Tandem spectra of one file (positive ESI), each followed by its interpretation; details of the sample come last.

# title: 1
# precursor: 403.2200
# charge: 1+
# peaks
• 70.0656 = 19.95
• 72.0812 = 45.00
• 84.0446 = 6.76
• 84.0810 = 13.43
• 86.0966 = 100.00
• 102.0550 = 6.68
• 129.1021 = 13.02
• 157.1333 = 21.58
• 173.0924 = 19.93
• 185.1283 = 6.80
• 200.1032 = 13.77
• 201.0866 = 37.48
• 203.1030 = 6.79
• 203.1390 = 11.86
C17H31N4O7+; most likely C17H30N4O7 as [M+H]+. No structure assigned. tR 1.0 min.
Peak assignments: 70.0656 = C4H8N+; 72.0812 = C4H10N+; 84.0446 = C4H6NO+; 84.0810 = C5H10N+; 86.0966 = C5H12N+; 102.0550 = C4H8NO2+; 129.1021 = C6H13N2O+; 157.1333 = C8H17N2O+; 173.0924 = C7H13N2O3+; 185.1283 = C9H17N2O2+; 200.1032 = C8H14N3O3+; 201.0866 = C8H13N2O4+; 203.1030 = C8H15N2O4+; 203.1390 = C9H19N2O3+

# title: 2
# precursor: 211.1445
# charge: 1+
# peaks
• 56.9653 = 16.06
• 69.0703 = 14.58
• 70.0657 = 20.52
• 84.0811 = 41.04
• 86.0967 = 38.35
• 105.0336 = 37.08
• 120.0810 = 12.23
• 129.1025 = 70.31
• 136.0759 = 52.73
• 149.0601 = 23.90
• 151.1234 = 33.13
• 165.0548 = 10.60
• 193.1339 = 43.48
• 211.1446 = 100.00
Ion formula probably C11H19N2O2+. tR 1.3 min.
Peak assignments: 69.0703 = C5H9+; 70.0657 = C4H8N+; 84.0811 = C5H10N+; 86.0967 = C5H12N+; 105.0336 = C7H5O+; 120.0810 = C8H10N+ (loss of C3H9NO2); 129.1025 = C6H13N2O+ (loss of C5H6O); 136.0759 = C8H10NO+ (loss of C3H9NO); 151.1234 = C9H15N2+ (loss of C2H4O2); 193.1339 = C11H17N2O+ (loss of H2O); 211.1446 = C11H19N2O2+ precursor

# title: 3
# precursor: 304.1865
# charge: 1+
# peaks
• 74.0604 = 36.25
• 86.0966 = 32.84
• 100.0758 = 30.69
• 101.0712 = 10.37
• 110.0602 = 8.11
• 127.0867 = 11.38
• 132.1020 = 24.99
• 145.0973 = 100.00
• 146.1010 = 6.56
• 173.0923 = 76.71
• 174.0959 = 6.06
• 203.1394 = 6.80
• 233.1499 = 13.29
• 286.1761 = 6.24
C13H26N3O5+; most likely C13H25N3O5 as [M+H]+. No structure assigned. tR 1.1 min.
Peak assignments: 74.0604 = C3H8NO+; 86.0966 = C5H12N+; 100.0758 = C5H10NO+; 101.0712 = C4H9N2O+; 110.0602 = C6H8NO+; 127.0867 = C6H11N2O+; 132.1020 = C6H14NO2+; 145.0973 = C6H13N2O2+; 173.0923 = C7H13N2O3+; 203.1394 = C9H19N2O3+; 233.1499 = C10H21N2O4+ (loss of C3H5NO); 286.1761 = C13H24N3O4+ (loss of H2O)
Chance of each structure for C13H25N3O5 [M+H]+: Ala-Thr-Leu, CC(C)CC(NC(=O)C(NC(=O)C(C)N)C(C)O)C(=O)O (11%); Thr-Ala-Leu, CC(C)CC(NC(=O)C(C)NC(=O)C(N)C(C)O)C(=O)O (6%); Ala-Thr-Ile, CCC(C)C(NC(=O)C(NC(=O)C(C)N)C(C)O)C(=O)O (4%); not listed (79%)

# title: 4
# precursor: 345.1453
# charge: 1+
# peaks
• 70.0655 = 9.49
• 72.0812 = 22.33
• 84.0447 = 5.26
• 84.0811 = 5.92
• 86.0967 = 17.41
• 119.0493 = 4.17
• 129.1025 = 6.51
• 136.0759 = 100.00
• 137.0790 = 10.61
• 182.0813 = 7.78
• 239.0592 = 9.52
[M+H]+ of C18H20N2O5. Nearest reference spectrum Tyr-Tyr, O=C(O)C(Cc1ccc(O)cc1)NC(=O)C(N)Cc1ccc(O)cc1; the fit is partial, so an isomer is as likely. tR 1.2 min.
Peak assignments: 84.0447 = C4H6NO+; 84.0811 = C5H10N+; 86.0967 = C5H12N+; 119.0493 = C8H7O+; 129.1025 = C6H13N2O+; 136.0759 = C8H10NO+; 182.0813 = C9H12NO3+

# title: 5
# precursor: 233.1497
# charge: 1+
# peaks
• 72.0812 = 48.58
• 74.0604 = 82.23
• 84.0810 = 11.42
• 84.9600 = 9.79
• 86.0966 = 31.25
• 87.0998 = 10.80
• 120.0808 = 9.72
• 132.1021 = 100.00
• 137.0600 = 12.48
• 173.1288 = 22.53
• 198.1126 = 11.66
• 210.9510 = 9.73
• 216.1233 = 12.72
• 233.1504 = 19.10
C10H21N2O4+; most likely C10H20N2O4 as [M+H]+. No structure assigned. Class: Carboxylic acids and derivatives. tR 1.0 min.
Peak assignments: 72.0812 = C4H10N+; 74.0604 = C3H8NO+; 84.0810 = C5H10N+; 86.0966 = C5H12N+; 120.0808 = C8H10N+; 132.1021 = C6H14NO2+; 137.0600 = C8H9O2+ (loss of C2H12N2O2); 173.1288 = C8H17N2O2+ (loss of C2H4O2); 198.1126 = C10H16NO3+ (loss of H2O + NH3); 216.1233 = C10H18NO4+ (loss of NH3); 233.1504 = C10H21N2O4+ precursor
Chance of each structure for C10H20N2O4 [M+H]+: COC(=O)C(NC(=O)C(N)C(C)O)C(C)C (in silico) (23%); not listed (77%)

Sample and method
Organism: Rattus norvegicus
MS platform: Q Exactive
Material: feces
Data set: ONR RatStudy
